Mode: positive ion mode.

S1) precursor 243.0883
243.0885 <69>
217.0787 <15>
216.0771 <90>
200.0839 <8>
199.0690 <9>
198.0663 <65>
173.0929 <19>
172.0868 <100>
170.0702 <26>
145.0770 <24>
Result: Neutral formula C12H10N4O2 ([M+H]+); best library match lumichrome, SMILES [nH]1c(=O)[nH]c2nc3cc(C)c(C)cc3nc2c1=O. Class: Organoheterocyclic compounds > Pteridines and derivatives. It comes off at 3.3 min.
Fragment ions: m/z 170.0702 C10H8N3+ (loss of C2H3NO2); m/z 172.0868 C10H10N3+ (loss of C2HNO2); m/z 198.0663 C11H8N3O+ (loss of CH3NO); m/z 216.0771 C11H10N3O2+ (loss of HCN); m/z 243.0885 precursor

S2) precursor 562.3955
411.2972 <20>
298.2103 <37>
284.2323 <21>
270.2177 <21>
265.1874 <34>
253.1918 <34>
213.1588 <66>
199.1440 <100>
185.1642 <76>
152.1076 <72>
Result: Ion C30H52N5O5+, likely [M+H]+ of C30H51N5O5; structure open. Class: Carboxylic acids and derivatives. It comes off at 4.3 min.
Fragment ions: m/z 152.1076 C9H14NO+; m/z 185.1642 C10H21N2O+; m/z 199.1440 C10H19N2O2+; m/z 213.1588 C11H21N2O2+; m/z 253.1918 C14H25N2O2+; m/z 265.1874 C10H25N4O4+; m/z 270.2177 C14H28N3O2+; m/z 284.2323 C15H30N3O2+; m/z 411.2972 C21H39N4O4+ (loss of C9H13NO)

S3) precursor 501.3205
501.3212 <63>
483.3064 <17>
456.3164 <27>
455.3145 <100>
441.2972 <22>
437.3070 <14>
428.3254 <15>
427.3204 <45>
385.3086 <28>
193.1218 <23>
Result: Ion C30H45O6+, likely [M+H]+ of C30H44O6; structure open. It comes off at 5.6 min.
Fragment ions: m/z 193.1218 C12H17O2+; m/z 385.3086 C26H41O2+ (loss of C4H4O4); m/z 427.3204 C28H43O3+ (loss of C2H2O3); m/z 441.2972 C28H41O4+ (loss of C2H4O2); m/z 455.3145 C29H43O4+ (loss of CH2O2); m/z 501.3212 precursor

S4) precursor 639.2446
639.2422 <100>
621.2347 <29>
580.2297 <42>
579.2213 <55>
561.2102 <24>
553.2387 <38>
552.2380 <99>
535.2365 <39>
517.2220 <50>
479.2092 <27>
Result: Ion C35H35N4O8+, likely [M+H]+ of C35H34N4O8; structure open. Class: Tetrapyrroles and derivatives. It comes off at 6.8 min.
Fragment ions: m/z 535.2365 C34H33NO5+•; m/z 552.2380 C34H34NO6+ (loss of CHN3O2); m/z 579.2213 C33H31N4O6+ (loss of C2H4O2); m/z 621.2347 C35H33N4O7+ (loss of H2O); m/z 639.2422 precursor

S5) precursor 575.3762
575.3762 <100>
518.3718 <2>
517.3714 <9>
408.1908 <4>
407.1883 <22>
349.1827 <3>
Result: Ion C28H56NaO10+, likely [M+Na]+ of C28H56O10; structure open. Class: Carboxylic acids and derivatives. It comes off at 6.4 min.
Candidates for C28H56O10 [M+Na]+, with the chance of each: 0.45 CCCCCCCCCCCCOCCOCCOCCOCCOCCOCCOCCOCC(=O)O; 0.05 CCCCCCCCCCCCOC(=O)COCCOCCOCCOCCOCCOCCOCCO (in silico); 0.50 none of these
Fragment ions: m/z 349.1827 C14H30NaO8+; m/z 407.1883 C16H32NaO10+ (loss of C12H24); m/z 575.3762 precursor

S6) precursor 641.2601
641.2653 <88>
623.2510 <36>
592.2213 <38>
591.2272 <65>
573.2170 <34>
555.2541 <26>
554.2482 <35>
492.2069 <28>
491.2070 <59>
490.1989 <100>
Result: Formula only (level 4): C30H34F2N8O6, [M+H]+. It comes off at 6.9 min.
Fragment ions: m/z 554.2482 C30H32N7O4+ (loss of H3F2NO2); m/z 555.2541 C28H33F2N6O4+ (loss of C2H2N2O2); m/z 573.2170 C29H27F2N8O3+ (loss of CH8O3); m/z 591.2272 C29H29F2N8O4+ (loss of CH6O2); m/z 623.2510 C30H33F2N8O5+ (loss of H2O); m/z 641.2653 precursor

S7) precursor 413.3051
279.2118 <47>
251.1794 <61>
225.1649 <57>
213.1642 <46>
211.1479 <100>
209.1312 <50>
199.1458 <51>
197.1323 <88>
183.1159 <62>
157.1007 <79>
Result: Ion formula C27H41O3+; adduct and structure open. Class: Steroids and steroid derivatives. It comes off at 5.9 min.
Fragment ions: m/z 157.1007 C12H13+; m/z 183.1159 C14H15+; m/z 197.1323 C15H17+; m/z 209.1312 C16H17+; m/z 211.1479 C16H19+; m/z 213.1642 C16H21+; m/z 251.1794 C19H23+ (loss of C8H18O3); m/z 279.2118 C21H27+ (loss of C6H14O3)

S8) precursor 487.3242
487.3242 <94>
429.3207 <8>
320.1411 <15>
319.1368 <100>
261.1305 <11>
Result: Ion C24H48NaO8+, likely [M+Na]+ of C24H48O8; structure open. It comes off at 6.5 min.
Candidates for C24H48O8 [M+Na]+, with the chance of each: 0.12 3,6,9,12,15,18-Hexaoxatriacontanoic acid, CCCCCCCCCCCCOCCOCCOCCOCCOCCOCC(=O)O; 0.05 CCCCCCCCCCCCOC(=O)COCCOCCOCCOCCOCCO (in silico); 0.83 none of these
Fragment ions: m/z 261.1305 C10H22NaO6+; m/z 319.1368 C12H24NaO8+ (loss of C12H24); m/z 429.3207 C24H45O6+ (loss of H3NaO2)

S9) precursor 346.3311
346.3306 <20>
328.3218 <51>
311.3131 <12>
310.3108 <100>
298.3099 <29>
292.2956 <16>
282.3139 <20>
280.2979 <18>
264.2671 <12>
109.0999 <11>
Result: Ion C20H44NO3+, likely [M+H]+ of C20H43NO3; structure open. It comes off at 6.1 min.
Fragment ions: m/z 264.2671 C18H34N+ (loss of C2H10O3); m/z 282.3139 C19H40N+ (loss of CH2O2 + H2O); m/z 298.3099 C19H40NO+ (loss of CH4O2); m/z 310.3108 C20H40NO+ (loss of 2 H2O); m/z 328.3218 C20H42NO2+ (loss of H2O); m/z 346.3306 precursor

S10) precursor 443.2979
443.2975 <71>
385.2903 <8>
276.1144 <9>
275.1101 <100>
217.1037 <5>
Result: Ion C22H44NaO7+, likely [M+Na]+ of C22H44O7; structure open. It comes off at 6.5 min.
Candidates for C22H44O7 [M+Na]+, with the chance of each: 0.30 3,6,9,12,15-Pentaoxaheptacosanoicacid, CCCCCCCCCCCCOCCOCCOCCOCCOCC(=O)O; 0.06 CCCCCCCCCCCCOC(=O)COCCOCCOCCOCCO (in silico); 0.64 none of these
Fragment ions: m/z 217.1037 C8H18NaO5+; m/z 275.1101 C10H20NaO7+ (loss of C12H24); m/z 385.2903 C20H42NaO5+ (loss of C2H2O2); m/z 443.2975 precursor

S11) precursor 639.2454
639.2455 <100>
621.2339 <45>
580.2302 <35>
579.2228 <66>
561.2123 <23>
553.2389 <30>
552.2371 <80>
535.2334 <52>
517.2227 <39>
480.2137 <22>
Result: Ion C35H35N4O8+, likely [M+H]+ of C35H34N4O8; structure open. Class: Tetrapyrroles and derivatives. It comes off at 6.8 min.
Fragment ions: m/z 480.2137 C26H30N3O6+ (loss of C9H5NO2); m/z 552.2371 C34H34NO6+ (loss of CHN3O2); m/z 561.2123 C33H29N4O5+ (loss of C2H6O3); m/z 579.2228 C33H31N4O6+ (loss of C2H4O2); m/z 621.2339 C35H33N4O7+ (loss of H2O); m/z 639.2455 precursor

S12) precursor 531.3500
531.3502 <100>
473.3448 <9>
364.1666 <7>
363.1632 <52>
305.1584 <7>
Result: Ion C26H52NaO9+, likely [M+Na]+ of C26H52O9; structure open. It comes off at 6.5 min.
Fragment ions: m/z 363.1632 C14H28NaO9+ (loss of C12H24); m/z 531.3502 precursor

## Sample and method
Organism: Atta texana
Acquired on: maXis
Extract: dichloromethane-methanol (2:1)
Method: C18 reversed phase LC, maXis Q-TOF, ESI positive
Setting: trash location TM
Material: ant trash material
Title: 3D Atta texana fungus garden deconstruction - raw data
Tags: Atta texana, Fungus-growing Atta texana
Repository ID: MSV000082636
